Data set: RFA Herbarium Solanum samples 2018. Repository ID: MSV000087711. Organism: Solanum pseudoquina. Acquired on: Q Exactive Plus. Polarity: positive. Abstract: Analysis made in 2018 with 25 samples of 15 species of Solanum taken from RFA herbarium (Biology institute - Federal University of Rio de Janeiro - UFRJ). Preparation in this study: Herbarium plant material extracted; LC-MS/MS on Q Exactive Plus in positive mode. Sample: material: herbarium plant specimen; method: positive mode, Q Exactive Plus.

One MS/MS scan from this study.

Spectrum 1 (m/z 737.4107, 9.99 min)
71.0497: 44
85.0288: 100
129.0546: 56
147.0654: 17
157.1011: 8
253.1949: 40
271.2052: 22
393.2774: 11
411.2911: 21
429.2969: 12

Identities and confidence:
1 (737.4107): The ion is C39H61O13+. Class: Steroids and steroid derivatives.
Annotated peaks: 71.0497 C4H7O+ | 85.0288 C4H5O2+ | 129.0546 C6H9O3+ | 147.0654 C6H11O4+ | 157.1011 C12H13+ | 253.1949 C19H25+ | 271.2052 C19H27O+
